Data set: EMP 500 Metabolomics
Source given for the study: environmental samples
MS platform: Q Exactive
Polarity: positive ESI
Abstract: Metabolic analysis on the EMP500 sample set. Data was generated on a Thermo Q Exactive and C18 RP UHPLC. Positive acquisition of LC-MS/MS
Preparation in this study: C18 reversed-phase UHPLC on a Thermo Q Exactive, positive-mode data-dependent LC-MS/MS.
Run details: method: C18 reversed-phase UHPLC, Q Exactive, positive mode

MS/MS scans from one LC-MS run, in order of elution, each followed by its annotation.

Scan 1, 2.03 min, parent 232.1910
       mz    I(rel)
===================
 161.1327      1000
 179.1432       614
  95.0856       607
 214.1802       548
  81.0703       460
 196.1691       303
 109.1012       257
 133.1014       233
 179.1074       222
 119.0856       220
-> The ion is C12H26NO3+. (p = 0.97).
Assigned peaks: m/z 81.0703 C6H9+; m/z 95.0856 C7H11+; m/z 109.1012 C8H13+; m/z 119.0856 C9H11+; m/z 133.1014 C10H13+ (loss of C2H13NO3); m/z 161.1327 C12H17+ (loss of H9NO3); m/z 179.1432 C12H19O+ (loss of 2 H2O + NH3); m/z 196.1691 C12H22NO+ (loss of 2 H2O); m/z 214.1802 C12H24NO2+ (loss of H2O)

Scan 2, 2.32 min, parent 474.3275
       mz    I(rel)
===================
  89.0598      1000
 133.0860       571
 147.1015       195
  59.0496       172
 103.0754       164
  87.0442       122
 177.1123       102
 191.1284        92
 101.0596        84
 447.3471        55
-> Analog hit: undecaethylene glycol | OCCOCCOCCOCCOCCOCCOCCOCCOCCOCCOCCO | [M+NH4]+ | delta -46.0055 | -CH2O2. (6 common, 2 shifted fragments) Ion C21H48NO10+, neutral C21H44O10. The link is tentative.
Assigned peaks: m/z 87.0442 C4H7O2+; m/z 89.0598 C4H9O2+; m/z 133.0860 C6H13O3+; m/z 177.1123 C8H17O4+

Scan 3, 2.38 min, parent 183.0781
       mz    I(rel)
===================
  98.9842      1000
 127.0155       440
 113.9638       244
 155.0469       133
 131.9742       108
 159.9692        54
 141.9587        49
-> [M+H]+ of C6H15O4P: Triethyl phosphate, CCOP(=O)(OCC)OCC. Likely class: Organic phosphoric acids and derivatives. (p = 0.97).
Chance of each structure for C6H15O4P [M+H]+: 0.97 Triethyl phosphate, CCOP(=O)(OCC)OCC; 0.03 none of these
Assigned peaks: m/z 98.9842 H4O4P+ (loss of C6H12); m/z 127.0155 C2H8O4P+ (loss of C4H8); m/z 155.0469 C4H12O4P+ (loss of C2H4)

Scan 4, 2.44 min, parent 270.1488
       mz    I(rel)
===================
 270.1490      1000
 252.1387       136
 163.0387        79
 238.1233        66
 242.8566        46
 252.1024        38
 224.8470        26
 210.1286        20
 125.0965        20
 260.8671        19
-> The ion is C17H20NO2+. (p = 0.97).
Assigned peaks: m/z 125.0965 C8H13O+; m/z 210.1286 C15H16N+ (loss of C2H4O2); m/z 238.1233 C16H16NO+ (loss of CH4O); m/z 252.1387 C17H18NO+ (loss of H2O); m/z 270.1490 C17H20NO2+ (precursor)

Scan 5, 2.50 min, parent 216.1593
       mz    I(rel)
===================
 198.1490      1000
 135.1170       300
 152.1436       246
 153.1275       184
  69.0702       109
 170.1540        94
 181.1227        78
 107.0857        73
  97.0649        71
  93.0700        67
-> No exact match. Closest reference: a known compound, CCCC(C)CC(CN)CC(=O)O ([M+H]+ 188.1645), shifted by +27.9949 (+CO). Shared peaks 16, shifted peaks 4. Ion C11H22NO3+, neutral C11H21NO3. The formula is firmer than the structure.
Assigned peaks: m/z 69.0702 C5H9+; m/z 93.0700 C7H9+; m/z 97.0649 C6H9O+; m/z 107.0857 C8H11+; m/z 135.1170 C10H15+ (loss of CH7NO3); m/z 152.1436 C10H18N+ (loss of CH2O2 + H2O); m/z 153.1275 C10H17O+ (loss of CH5NO2); m/z 170.1540 C10H20NO+ (loss of CH2O2); m/z 181.1227 C11H17O2+ (loss of H2O + NH3); m/z 198.1490 C11H20NO2+ (loss of H2O)

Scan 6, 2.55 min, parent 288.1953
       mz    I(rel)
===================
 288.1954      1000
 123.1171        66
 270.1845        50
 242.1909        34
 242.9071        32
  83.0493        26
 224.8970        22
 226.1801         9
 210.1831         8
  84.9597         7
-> The ion is C18H26NO2+. (p = 0.96).
Assigned peaks: m/z 83.0493 C5H7O+; m/z 123.1171 C9H15+; m/z 242.1909 C17H24N+ (loss of CH2O2); m/z 270.1845 C18H24NO+ (loss of H2O); m/z 288.1954 C18H26NO2+ (precursor)

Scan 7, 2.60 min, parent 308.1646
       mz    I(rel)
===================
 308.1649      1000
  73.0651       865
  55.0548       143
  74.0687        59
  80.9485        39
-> Ion formula probably C20H22NO2+. (p = 0.89).
Assigned peaks: m/z 55.0548 C4H7+; m/z 73.0651 C4H9O+; m/z 308.1649 C20H22NO2+ (precursor)

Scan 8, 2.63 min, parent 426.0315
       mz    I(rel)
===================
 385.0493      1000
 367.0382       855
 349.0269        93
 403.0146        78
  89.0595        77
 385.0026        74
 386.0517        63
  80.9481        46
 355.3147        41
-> Unknown.

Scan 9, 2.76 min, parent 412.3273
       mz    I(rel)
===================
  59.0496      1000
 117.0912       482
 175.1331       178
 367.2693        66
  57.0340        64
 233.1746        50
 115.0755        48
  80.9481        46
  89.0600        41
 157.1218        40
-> Likely formula C20H42O7 ([M+NH4]+, ion C20H46NO7+). Likely class: Organooxygen compounds. (p = 0.97).
Chance of each structure for C20H42O7 [M+NH4]+: 0.24 CCOC(C)COC(C)COC(C)COC(C)COC(C)COC(C)CO; 0.20 CCOCC(C)OCC(C)OCC(C)OCC(C)OCC(C)OCC(C)O; 0.56 none of these
Assigned peaks: m/z 57.0340 C3H5O+; m/z 59.0496 C3H7O+; m/z 89.0600 C4H9O2+; m/z 115.0755 C6H11O2+; m/z 117.0912 C6H13O2+; m/z 157.1218 C9H17O2+; m/z 175.1331 C9H19O3+; m/z 367.2693 C18H39O7+ (loss of C2H7N)

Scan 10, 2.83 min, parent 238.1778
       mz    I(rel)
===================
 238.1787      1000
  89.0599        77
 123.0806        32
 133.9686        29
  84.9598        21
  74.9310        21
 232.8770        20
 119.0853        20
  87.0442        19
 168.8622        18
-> The ion is C12H25NNaO2+. This ion alone may not settle the call. (p = 0.96).
Assigned peaks: m/z 87.0442 C4H7O2+; m/z 119.0853 C9H11+; m/z 123.0806 C8H11O+; m/z 238.1787 C12H25NNaO2+ (precursor)

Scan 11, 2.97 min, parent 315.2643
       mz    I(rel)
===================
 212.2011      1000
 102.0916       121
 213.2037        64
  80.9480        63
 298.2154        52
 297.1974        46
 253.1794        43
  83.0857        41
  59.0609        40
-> The ion is C17H35N2O3+. Likely class: Carboxylic acids and derivatives. (p = 0.97).
Chance of each structure for C17H34N2O3 [M+H]+: 0.18 2-[3-(decanoylamino)propyl-dimethylazaniumyl]acetate, CCCCCCCCCC(=O)NCCC[N+](C)(C)CC(=O)[O-]; 0.82 none of these
Assigned peaks: m/z 59.0609 C2H7N2+; m/z 83.0857 C6H11+; m/z 102.0916 C5H12NO+; m/z 212.2011 C13H26NO+

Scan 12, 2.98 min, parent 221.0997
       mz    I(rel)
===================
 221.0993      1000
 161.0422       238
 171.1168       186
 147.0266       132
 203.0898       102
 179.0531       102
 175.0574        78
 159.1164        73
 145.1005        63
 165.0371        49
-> The ion is C13H17OS+. (p = 1.00).
Assigned peaks: m/z 145.1005 C11H13+ (loss of C2H4OS); m/z 147.0266 C9H7S+ (loss of C4H10O); m/z 159.1164 C12H15+ (loss of CH2OS); m/z 161.0422 C10H9S+ (loss of C3H8O); m/z 165.0371 C9H9OS+ (loss of C4H8); m/z 171.1168 C13H15+ (loss of H2OS); m/z 175.0574 C11H11S+ (loss of C2H6O); m/z 179.0531 C10H11OS+ (loss of C3H6); m/z 203.0898 C13H15S+ (loss of H2O); m/z 221.0993 C13H17OS+ (precursor)

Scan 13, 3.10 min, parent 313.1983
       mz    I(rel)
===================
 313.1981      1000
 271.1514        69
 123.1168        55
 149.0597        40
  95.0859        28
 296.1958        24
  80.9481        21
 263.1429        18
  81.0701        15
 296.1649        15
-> Likely formula C15H30O5 ([M+Na]+, ion C15H30NaO5+). This ion alone may not settle the call. (p = 0.91).
Assigned peaks: m/z 81.0701 C6H9+; m/z 95.0859 C7H11+; m/z 123.1168 C9H15+; m/z 271.1514 C12H24NaO5+ (loss of C3H6); m/z 313.1981 C15H30NaO5+ (precursor)

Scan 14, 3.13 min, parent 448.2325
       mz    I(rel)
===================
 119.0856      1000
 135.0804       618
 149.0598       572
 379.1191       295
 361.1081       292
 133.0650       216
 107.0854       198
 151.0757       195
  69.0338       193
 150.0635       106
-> Likely formula C24H30O7 ([M+NH4]+, ion C24H34NO7+). (p = 0.74).
Assigned peaks: m/z 69.0338 C4H5O+; m/z 107.0854 C8H11+; m/z 119.0856 C9H11+; m/z 133.0650 C9H9O+; m/z 135.0804 C9H11O+; m/z 149.0598 C9H9O2+; m/z 151.0757 C9H11O2+

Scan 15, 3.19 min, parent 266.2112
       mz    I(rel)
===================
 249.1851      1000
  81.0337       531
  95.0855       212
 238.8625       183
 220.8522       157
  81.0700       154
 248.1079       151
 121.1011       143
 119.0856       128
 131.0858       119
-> The ion is C16H28NO2+. (p = 0.99).
Assigned peaks: m/z 81.0337 C5H5O+; m/z 81.0700 C6H9+; m/z 95.0855 C7H11+; m/z 119.0856 C9H11+; m/z 121.1011 C9H13+; m/z 131.0858 C10H11+; m/z 249.1851 C16H25O2+ (loss of NH3)

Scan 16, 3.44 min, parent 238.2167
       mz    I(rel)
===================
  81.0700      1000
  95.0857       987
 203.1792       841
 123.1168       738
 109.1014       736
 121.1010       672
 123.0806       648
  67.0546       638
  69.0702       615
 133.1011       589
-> The ion is C15H28NO+. (p = 0.97).
Assigned peaks: m/z 67.0546 C5H7+; m/z 69.0702 C5H9+; m/z 81.0700 C6H9+; m/z 95.0857 C7H11+; m/z 109.1014 C8H13+; m/z 121.1010 C9H13+; m/z 123.0806 C8H11O+; m/z 123.1168 C9H15+; m/z 203.1792 C15H23+ (loss of H2O + NH3)

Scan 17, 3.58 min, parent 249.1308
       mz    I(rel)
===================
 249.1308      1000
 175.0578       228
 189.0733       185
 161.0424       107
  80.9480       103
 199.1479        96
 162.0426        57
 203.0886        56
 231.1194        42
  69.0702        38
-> The ion is C15H21OS+. (p = 0.99).
Assigned peaks: m/z 69.0702 C5H9+; m/z 161.0424 C10H9S+ (loss of C5H12O); m/z 175.0578 C11H11S+ (loss of C4H10O); m/z 189.0733 C12H13S+ (loss of C3H8O); m/z 199.1479 C15H19+ (loss of H2OS); m/z 203.0886 C13H15S+ (loss of C2H6O); m/z 231.1194 C15H19S+ (loss of H2O); m/z 249.1308 C15H21OS+ (precursor)

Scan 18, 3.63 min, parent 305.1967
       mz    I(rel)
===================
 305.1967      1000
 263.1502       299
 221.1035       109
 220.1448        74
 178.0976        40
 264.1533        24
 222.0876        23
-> Likely formula C16H24N4O2 ([M+H]+, ion C16H25N4O2+). Likely class: Imidazopyrimidines. (p = 0.94).
Chance of each structure for C16H24N4O2 [M+H]+: 0.34 8-Cyclopentyl-1,3-dipropylxanthine, CCCn1c(=O)c2nc(C3CCCC3)[nH]c2n(CCC)c1=O; 0.66 none of these
Assigned peaks: m/z 178.0976 C9H12N3O+; m/z 220.1448 C12H18N3O+ (loss of C4H7NO); m/z 221.1035 C10H13N4O2+ (loss of C6H12); m/z 263.1502 C13H19N4O2+ (loss of C3H6); m/z 305.1967 C16H25N4O2+ (precursor)

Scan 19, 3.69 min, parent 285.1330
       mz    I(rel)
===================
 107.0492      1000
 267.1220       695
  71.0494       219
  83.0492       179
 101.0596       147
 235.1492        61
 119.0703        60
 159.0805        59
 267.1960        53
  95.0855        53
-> Likely formula C14H20O6 ([M+H]+, ion C14H21O6+). Likely class: Fatty Acyls. (p = 0.98).
Chance of each structure for C14H20O6 [M+H]+: 0.18 O=C(CCc1ccc(O)cc1)OCC(CO)(CO)CO (in silico); 0.82 none of these
Assigned peaks: m/z 71.0494 C4H7O+; m/z 83.0492 C5H7O+; m/z 95.0855 C7H11+; m/z 101.0596 C5H9O2+; m/z 107.0492 C7H7O+; m/z 119.0703 C5H11O3+; m/z 159.0805 C11H11O+; m/z 267.1220 C14H19O5+ (loss of H2O)

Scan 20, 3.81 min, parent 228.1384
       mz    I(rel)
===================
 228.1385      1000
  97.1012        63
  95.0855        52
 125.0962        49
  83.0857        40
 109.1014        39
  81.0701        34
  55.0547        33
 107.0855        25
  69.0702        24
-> The ion is C15H18NO+. (p = 0.99).
Assigned peaks: m/z 55.0547 C4H7+; m/z 69.0702 C5H9+; m/z 81.0701 C6H9+; m/z 83.0857 C6H11+; m/z 95.0855 C7H11+; m/z 97.1012 C7H13+; m/z 107.0855 C8H11+; m/z 109.1014 C8H13+; m/z 125.0962 C8H13O+; m/z 228.1385 C15H18NO+ (precursor)

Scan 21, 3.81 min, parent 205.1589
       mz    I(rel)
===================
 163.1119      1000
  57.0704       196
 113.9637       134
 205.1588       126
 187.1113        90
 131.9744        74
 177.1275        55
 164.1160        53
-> The ion is C14H21O+. (p = 0.99).
Assigned peaks: m/z 57.0704 C4H9+; m/z 163.1119 C11H15O+ (loss of C3H6); m/z 177.1275 C12H17O+ (loss of C2H4); m/z 205.1588 C14H21O+ (precursor)

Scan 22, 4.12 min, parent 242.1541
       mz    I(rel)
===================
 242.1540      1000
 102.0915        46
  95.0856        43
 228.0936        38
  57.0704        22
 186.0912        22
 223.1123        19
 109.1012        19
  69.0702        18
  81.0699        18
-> The ion is C16H20NO+. (p = 0.91).
Assigned peaks: m/z 57.0704 C4H9+; m/z 69.0702 C5H9+; m/z 81.0699 C6H9+; m/z 95.0856 C7H11+; m/z 102.0915 C5H12NO+; m/z 109.1012 C8H13+; m/z 186.0912 C12H12NO+ (loss of C4H8); m/z 242.1540 C16H20NO+ (precursor)

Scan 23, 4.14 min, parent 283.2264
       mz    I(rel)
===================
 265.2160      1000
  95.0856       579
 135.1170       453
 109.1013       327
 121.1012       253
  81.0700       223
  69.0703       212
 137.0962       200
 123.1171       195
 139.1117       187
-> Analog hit: FA 18:2;O | [M+H]+ | delta -14.0157 | -CH2. (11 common, 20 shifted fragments) Likely C17H30O3, observed as [M+H]+. Treat the relationship as a lead only.
Assigned peaks: m/z 69.0703 C5H9+; m/z 81.0700 C6H9+; m/z 95.0856 C7H11+; m/z 109.1013 C8H13+; m/z 121.1012 C9H13+; m/z 123.1171 C9H15+; m/z 135.1170 C10H15+; m/z 137.0962 C9H13O+; m/z 139.1117 C9H15O+; m/z 265.2160 C17H29O2+ (loss of H2O)

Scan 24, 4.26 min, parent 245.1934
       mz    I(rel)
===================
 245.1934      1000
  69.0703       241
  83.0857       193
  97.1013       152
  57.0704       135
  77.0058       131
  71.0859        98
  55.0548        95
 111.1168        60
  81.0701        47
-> Ion formula probably C14H29OS+. (p = 0.80).
Assigned peaks: m/z 55.0548 C4H7+; m/z 57.0704 C4H9+; m/z 69.0703 C5H9+; m/z 71.0859 C5H11+; m/z 77.0058 C2H5OS+; m/z 81.0701 C6H9+; m/z 83.0857 C6H11+; m/z 97.1013 C7H13+; m/z 111.1168 C8H15+; m/z 245.1934 C14H29OS+ (precursor)

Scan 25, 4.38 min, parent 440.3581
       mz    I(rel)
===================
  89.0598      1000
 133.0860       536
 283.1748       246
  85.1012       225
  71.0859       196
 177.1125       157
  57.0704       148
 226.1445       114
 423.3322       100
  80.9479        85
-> Likely formula C22H46O7 ([M+NH4]+, ion C22H50NO7+). Likely class: Organooxygen compounds. (p = 0.95).
Chance of each structure for C22H46O7 [M+NH4]+: 0.45 CCCCCCCCCCOCCOCCOCCOCCOCCOCCO; 0.06 CC(C)CCCCCCCOCCOCCOCCOCCOCCOCCO; 0.49 none of these
Assigned peaks: m/z 57.0704 C4H9+; m/z 71.0859 C5H11+; m/z 85.1012 C6H13+; m/z 89.0598 C4H9O2+; m/z 133.0860 C6H13O3+; m/z 177.1125 C8H17O4+; m/z 226.1445 C12H20NO3+; m/z 283.1748 C12H27O7+; m/z 423.3322 C22H47O7+ (loss of NH3)

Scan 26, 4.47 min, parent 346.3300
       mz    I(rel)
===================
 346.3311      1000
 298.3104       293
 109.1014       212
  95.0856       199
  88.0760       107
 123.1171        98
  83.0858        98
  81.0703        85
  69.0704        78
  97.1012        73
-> The ion is C20H44NO3+. (p = 0.99).
Chance of each structure for C20H44NO3 [M]+: 0.08 CCCCCCCCCCCCCCCC[N+](CO)(CO)CCO (in silico); 0.05 CCCCCCCCCCCCCCCC[N+](O)(CCO)CCO (in silico); 0.87 none of these
Assigned peaks: m/z 69.0704 C5H9+; m/z 81.0703 C6H9+; m/z 83.0858 C6H11+; m/z 88.0760 C4H10NO+; m/z 95.0856 C7H11+; m/z 97.1012 C7H13+; m/z 109.1014 C8H13+; m/z 123.1171 C9H15+; m/z 298.3104 C19H40NO+ (loss of CH4O2); m/z 346.3311 C20H44NO3+ (precursor)

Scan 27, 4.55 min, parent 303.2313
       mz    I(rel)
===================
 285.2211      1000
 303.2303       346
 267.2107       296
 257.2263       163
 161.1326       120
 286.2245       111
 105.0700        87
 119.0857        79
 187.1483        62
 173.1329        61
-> The ion is C20H31O2+. (p = 1.00).
Assigned peaks: m/z 105.0700 C8H9+; m/z 119.0857 C9H11+; m/z 161.1326 C12H17+; m/z 173.1329 C13H17+; m/z 187.1483 C14H19+; m/z 257.2263 C19H29+ (loss of CH2O2); m/z 267.2107 C20H27+ (loss of 2 H2O); m/z 285.2211 C20H29O+ (loss of H2O); m/z 303.2303 C20H31O2+ (precursor)

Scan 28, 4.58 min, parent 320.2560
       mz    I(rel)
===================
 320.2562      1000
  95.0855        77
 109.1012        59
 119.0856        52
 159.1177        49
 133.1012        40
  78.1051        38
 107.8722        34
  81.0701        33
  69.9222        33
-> The ion is C18H35NNaO2+. This ion alone may not settle the call. (p = 0.98).
Assigned peaks: m/z 81.0701 C6H9+; m/z 95.0855 C7H11+; m/z 109.1012 C8H13+; m/z 119.0856 C9H11+; m/z 133.1012 C10H13+; m/z 159.1177 C12H15+; m/z 320.2562 C18H35NNaO2+ (precursor)

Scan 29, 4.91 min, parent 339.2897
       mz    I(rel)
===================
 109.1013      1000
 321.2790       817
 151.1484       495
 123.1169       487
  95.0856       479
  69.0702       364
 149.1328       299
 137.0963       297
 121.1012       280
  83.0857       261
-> Level 3: related to FA 18:1, with +C3H4O (+56.0262 Da). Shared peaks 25, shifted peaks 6. Likely C21H38O3, observed as [M+H]+. The link is tentative.
Assigned peaks: m/z 69.0702 C5H9+; m/z 83.0857 C6H11+; m/z 95.0856 C7H11+; m/z 109.1013 C8H13+; m/z 121.1012 C9H13+; m/z 123.1169 C9H15+; m/z 137.0963 C9H13O+; m/z 149.1328 C11H17+; m/z 151.1484 C11H19+; m/z 321.2790 C21H37O2+ (loss of H2O)

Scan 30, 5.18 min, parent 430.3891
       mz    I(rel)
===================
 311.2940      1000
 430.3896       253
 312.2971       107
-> The ion is C25H52NO4+. Likely class: Fatty Acyls. (p = 0.93).
Chance of each structure for C25H52NO4 [M]+: 0.36 bis(2-hydroxyethyl)-methyl-(2-octadecanoyloxyethyl)azanium, CCCCCCCCCCCCCCCCCC(=O)OCC[N+](C)(CCO)CCO; 0.64 none of these
Assigned peaks: m/z 311.2940 C20H39O2+; m/z 430.3896 C25H52NO4+ (precursor)

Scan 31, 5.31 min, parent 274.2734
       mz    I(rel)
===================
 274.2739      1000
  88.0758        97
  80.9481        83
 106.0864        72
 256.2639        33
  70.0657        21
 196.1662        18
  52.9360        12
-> The ion is C16H36NO2+. Likely class: Fatty Acyls. (p = 0.99).
Assigned peaks: m/z 256.2639 C16H34NO+ (loss of H2O); m/z 274.2739 C16H36NO2+ (precursor)

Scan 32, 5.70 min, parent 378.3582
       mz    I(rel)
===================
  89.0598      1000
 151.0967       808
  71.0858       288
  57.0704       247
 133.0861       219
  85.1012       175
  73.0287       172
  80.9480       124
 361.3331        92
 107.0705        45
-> Likely formula C21H44O4 ([M+NH4]+, ion C21H48NO4+). Likely class: Organooxygen compounds. (p = 0.95).
Chance of each structure for C21H44O4 [M+NH4]+: 0.56 2-[2-(2-pentadecoxyethoxy)ethoxy]ethanol, CCCCCCCCCCCCCCCOCCOCCOCCO; 0.44 none of these
Assigned peaks: m/z 57.0704 C4H9+; m/z 71.0858 C5H11+; m/z 73.0287 C3H5O2+; m/z 85.1012 C6H13+; m/z 107.0705 C4H11O3+; m/z 151.0967 C6H15O4+; m/z 361.3331 C21H45O4+ (loss of NH3)

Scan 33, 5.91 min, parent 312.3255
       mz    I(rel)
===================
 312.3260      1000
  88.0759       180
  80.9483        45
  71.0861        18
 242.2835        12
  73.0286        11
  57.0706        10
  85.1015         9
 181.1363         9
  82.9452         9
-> Likely formula C20H41NO ([M+H]+, ion C20H42NO+). (p = 0.95).
Chance of each structure for C20H41NO [M+H]+: 0.35 N-hexadecylbutanamide, CCCCCCCCCCCCCCCCNC(=O)CCC; 0.04 N-hexadecyl-2-methylpropanamide, CCCCCCCCCCCCCCCCNC(=O)C(C)C; 0.61 none of these
Assigned peaks: m/z 57.0706 C4H9+; m/z 71.0861 C5H11+; m/z 85.1015 C6H13+; m/z 88.0759 C4H10NO+; m/z 242.2835 C16H36N+ (loss of C4H6O); m/z 312.3260 C20H42NO+ (precursor)
